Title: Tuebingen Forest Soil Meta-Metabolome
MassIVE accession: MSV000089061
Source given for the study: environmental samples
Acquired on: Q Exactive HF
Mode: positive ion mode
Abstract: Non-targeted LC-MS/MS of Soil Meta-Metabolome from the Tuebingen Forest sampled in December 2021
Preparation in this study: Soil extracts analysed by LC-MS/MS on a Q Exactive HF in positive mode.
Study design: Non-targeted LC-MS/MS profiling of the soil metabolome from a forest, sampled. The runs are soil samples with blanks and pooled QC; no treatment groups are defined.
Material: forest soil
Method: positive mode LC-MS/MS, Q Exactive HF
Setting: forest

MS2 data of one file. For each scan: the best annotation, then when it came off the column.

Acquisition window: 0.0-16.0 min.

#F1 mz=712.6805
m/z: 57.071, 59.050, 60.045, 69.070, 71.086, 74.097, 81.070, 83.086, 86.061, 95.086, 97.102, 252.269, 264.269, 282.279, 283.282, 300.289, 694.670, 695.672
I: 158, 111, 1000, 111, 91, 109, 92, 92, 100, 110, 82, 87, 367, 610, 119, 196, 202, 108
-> Likely formula C44H89NO5 ([M+H]+, ion C44H90NO5+). Class: Sphingolipids. tR 11.5 min.
Annotated peaks: 57.071 = C4H9+; 59.050 = C3H7O+; 60.045 = C2H6NO+; 69.070 = C5H9+; 71.086 = C5H11+; 74.097 = C4H12N+; 81.070 = C6H9+; 83.086 = C6H11+; 86.061 = C4H8NO+; 95.086 = C7H11+; 97.102 = C7H13+; 252.269 = C17H34N+; 264.269 = C18H34N+; 282.279 = C18H36NO+; 694.670 = C44H88NO4+ (H2O lost)

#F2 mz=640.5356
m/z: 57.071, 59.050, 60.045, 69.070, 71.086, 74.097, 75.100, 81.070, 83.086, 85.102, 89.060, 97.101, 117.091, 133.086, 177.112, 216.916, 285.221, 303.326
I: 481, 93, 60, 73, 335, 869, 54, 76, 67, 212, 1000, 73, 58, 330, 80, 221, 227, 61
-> Ion formula C34H74NO9+; adduct and structure open. Class: Organooxygen compounds. tR 11.0 min.
Annotated peaks: 57.071 = C4H9+; 59.050 = C3H7O+; 69.070 = C5H9+; 71.086 = C5H11+; 81.070 = C6H9+; 83.086 = C6H11+; 85.102 = C6H13+; 97.101 = C7H13+; 117.091 = C6H13O2+; 285.221 = C20H29O+

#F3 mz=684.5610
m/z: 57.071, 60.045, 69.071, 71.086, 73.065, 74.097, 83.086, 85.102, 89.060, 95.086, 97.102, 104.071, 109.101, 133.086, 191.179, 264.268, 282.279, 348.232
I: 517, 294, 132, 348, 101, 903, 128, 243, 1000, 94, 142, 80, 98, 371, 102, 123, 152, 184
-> Ion formula C36H78NO10+; adduct and structure open. Class: Organooxygen compounds. tR 11.0 min.
Annotated peaks: 57.071 = C4H9+; 69.071 = C5H9+; 71.086 = C5H11+; 73.065 = C4H9O+; 83.086 = C6H11+; 85.102 = C6H13+; 95.086 = C7H11+; 97.102 = C7H13+; 109.101 = C8H13+; 191.179 = C14H23+; 282.279 = C18H36NO+

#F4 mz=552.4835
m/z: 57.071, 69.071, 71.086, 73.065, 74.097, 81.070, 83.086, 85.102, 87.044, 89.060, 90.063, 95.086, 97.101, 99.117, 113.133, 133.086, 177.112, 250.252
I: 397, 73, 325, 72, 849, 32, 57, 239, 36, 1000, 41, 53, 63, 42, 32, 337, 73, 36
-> Ion formula C30H66NO7+; adduct and structure open. Class: Organooxygen compounds. tR 11.0 min.
Annotated peaks: 57.071 = C4H9+; 69.071 = C5H9+; 71.086 = C5H11+; 73.065 = C4H9O+; 83.086 = C6H11+; 85.102 = C6H13+; 95.086 = C7H11+; 97.101 = C7H13+; 99.117 = C7H15+

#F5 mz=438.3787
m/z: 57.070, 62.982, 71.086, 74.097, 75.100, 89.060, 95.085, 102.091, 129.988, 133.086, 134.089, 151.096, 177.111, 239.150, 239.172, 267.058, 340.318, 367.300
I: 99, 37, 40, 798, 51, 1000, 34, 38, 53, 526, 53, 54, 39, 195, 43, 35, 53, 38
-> Ion formula C23H52NO6+; adduct and structure open. Class: Organooxygen compounds. tR 11.1 min.
Annotated peaks: 57.070 = C4H9+; 151.096 = C6H15O4+; 239.150 = C10H23O6+

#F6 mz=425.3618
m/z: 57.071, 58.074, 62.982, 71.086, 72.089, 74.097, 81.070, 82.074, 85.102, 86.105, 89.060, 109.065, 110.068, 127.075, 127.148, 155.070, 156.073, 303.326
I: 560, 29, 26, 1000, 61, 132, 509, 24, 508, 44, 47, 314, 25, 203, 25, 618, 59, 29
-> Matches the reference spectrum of DINCH. Formula C26H48O4, ion [M+H]+, structure CC(C)CCCCCCOC(=O)C1CCCCC1C(=O)OCCCCCCC(C)C. tR 11.5 min.
Annotated peaks: 57.071 = C4H9+ (*CC(C)C); 71.086 = C5H11+ (*CCC(C)C); 81.070 = C6H9+; 85.102 = C6H13+ (*CCCC(C)C); 109.065 = C7H9O+; 127.075 = C7H11O2+; 155.070 = C8H11O3+

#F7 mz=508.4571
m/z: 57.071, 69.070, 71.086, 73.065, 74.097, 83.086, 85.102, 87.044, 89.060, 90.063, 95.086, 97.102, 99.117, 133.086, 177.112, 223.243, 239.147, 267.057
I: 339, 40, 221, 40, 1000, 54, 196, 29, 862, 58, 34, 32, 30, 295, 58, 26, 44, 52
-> Ion formula C28H62NO6+; adduct and structure open. Class: Organooxygen compounds. tR 11.0 min.
Annotated peaks: 57.071 = C4H9+; 71.086 = C5H11+; 83.086 = C6H11+; 85.102 = C6H13+

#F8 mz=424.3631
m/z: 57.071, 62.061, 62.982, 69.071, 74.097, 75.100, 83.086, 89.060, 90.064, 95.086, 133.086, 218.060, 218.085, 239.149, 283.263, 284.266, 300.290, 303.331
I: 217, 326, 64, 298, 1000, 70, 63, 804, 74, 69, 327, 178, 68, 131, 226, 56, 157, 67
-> Ion formula C22H50NO6+; adduct and structure open. Class: Organooxygen compounds. tR 11.1 min.
Annotated peaks: 57.071 = C4H9+; 69.071 = C5H9+; 83.086 = C6H11+; 95.086 = C7H11+; 239.149 = C10H23O6+

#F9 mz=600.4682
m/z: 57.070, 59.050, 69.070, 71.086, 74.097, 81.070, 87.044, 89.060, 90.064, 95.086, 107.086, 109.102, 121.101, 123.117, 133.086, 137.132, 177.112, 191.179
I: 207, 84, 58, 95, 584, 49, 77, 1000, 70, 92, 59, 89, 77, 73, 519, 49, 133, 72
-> Ion formula C30H66NO10+; adduct and structure open. Class: Organooxygen compounds. tR 11.1 min.
Annotated peaks: 57.070 = C4H9+; 59.050 = C3H7O+; 69.070 = C5H9+; 71.086 = C5H11+; 81.070 = C6H9+; 87.044 = C4H7O2+; 89.060 = C4H9O2+; 95.086 = C7H11+; 107.086 = C8H11+; 109.102 = C8H13+; 123.117 = C9H15+; 137.132 = C10H17+; 177.112 = C8H17O4+

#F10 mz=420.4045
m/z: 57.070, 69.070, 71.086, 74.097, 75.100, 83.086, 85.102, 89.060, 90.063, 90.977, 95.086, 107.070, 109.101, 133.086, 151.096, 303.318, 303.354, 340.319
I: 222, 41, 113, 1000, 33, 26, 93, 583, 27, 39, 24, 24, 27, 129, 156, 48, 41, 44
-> Ion formula C24H54NO4+; adduct and structure open. Class: Organooxygen compounds. tR 11.1 min.
Annotated peaks: 57.070 = C4H9+; 69.070 = C5H9+; 71.086 = C5H11+; 85.102 = C6H13+; 151.096 = C6H15O4+

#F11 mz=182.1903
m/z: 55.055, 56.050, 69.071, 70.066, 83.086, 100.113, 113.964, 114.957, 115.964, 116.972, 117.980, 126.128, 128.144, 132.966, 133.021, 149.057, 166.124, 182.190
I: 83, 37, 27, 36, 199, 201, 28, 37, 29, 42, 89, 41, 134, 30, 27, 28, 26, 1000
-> Ion formula C12H24N+; adduct and structure open. Class: Organonitrogen compounds. tR 11.0 min.
Annotated peaks: 55.055 = C4H7+; 56.050 = C3H6N+; 69.071 = C5H9+; 70.066 = C4H8N+; 83.086 = C6H11+ (C6H13N lost); 100.113 = C6H14N+ (C6H10 lost); 126.128 = C8H16N+ (C4H8 lost); 128.144 = C8H18N+ (C4H6 lost); 182.190 = C12H24N+ precursor

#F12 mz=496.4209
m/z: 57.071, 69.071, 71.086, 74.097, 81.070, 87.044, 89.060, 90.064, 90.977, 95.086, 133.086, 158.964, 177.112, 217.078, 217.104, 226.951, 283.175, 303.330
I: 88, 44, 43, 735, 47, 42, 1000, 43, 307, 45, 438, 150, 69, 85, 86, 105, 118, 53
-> Ion formula C26H58NO7+; adduct and structure open. tR 11.1 min.
Annotated peaks: 57.071 = C4H9+; 69.071 = C5H9+; 71.086 = C5H11+; 81.070 = C6H9+; 87.044 = C4H7O2+; 95.086 = C7H11+; 283.175 = C12H27O7+

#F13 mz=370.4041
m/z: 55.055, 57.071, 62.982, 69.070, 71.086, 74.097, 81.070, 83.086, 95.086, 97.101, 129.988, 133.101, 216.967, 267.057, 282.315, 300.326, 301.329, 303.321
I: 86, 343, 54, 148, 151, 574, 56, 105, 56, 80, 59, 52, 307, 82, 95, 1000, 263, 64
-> Ion formula C24H52NO+; adduct and structure open. tR 11.1 min.
Annotated peaks: 55.055 = C4H7+; 57.071 = C4H9+; 69.070 = C5H9+; 71.086 = C5H11+; 74.097 = C4H12N+; 81.070 = C6H9+; 83.086 = C6H11+; 95.086 = C7H11+; 97.101 = C7H13+; 300.326 = C19H42NO+ (C5H10 lost)

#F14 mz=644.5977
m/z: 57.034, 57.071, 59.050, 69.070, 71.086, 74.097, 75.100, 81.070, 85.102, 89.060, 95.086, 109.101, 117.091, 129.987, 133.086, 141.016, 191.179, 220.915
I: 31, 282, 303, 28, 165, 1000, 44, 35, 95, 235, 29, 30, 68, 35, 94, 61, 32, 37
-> Ion formula C42H78NO3+; adduct and structure open. tR 11.6 min.
Annotated peaks: 57.071 = C4H9+; 59.050 = C3H7O+; 71.086 = C5H11+; 85.102 = C6H13+; 117.091 = C6H13O2+

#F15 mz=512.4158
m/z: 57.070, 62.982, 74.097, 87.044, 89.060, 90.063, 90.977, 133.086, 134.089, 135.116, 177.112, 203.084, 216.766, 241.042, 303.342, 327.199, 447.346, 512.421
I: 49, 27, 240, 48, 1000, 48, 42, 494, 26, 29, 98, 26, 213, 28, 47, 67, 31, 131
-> Ion formula C26H58NO8+; adduct and structure open. Class: Organooxygen compounds. tR 11.6 min.
Annotated peaks: 57.070 = C4H9+; 87.044 = C4H7O2+; 89.060 = C4H9O2+; 177.112 = C8H17O4+; 512.421 = C26H58NO8+ precursor

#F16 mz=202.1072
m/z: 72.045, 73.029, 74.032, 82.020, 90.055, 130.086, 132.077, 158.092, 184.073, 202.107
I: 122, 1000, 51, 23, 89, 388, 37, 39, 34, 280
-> Ion formula C9H16NO4+; adduct and structure open. tR 11.3 min.
Annotated peaks: 72.045 = C3H6NO+; 73.029 = C3H5O2+; 90.055 = C3H8NO2+; 130.086 = C6H12NO2+ (C3H4O2 lost); 202.107 = C9H16NO4+ precursor
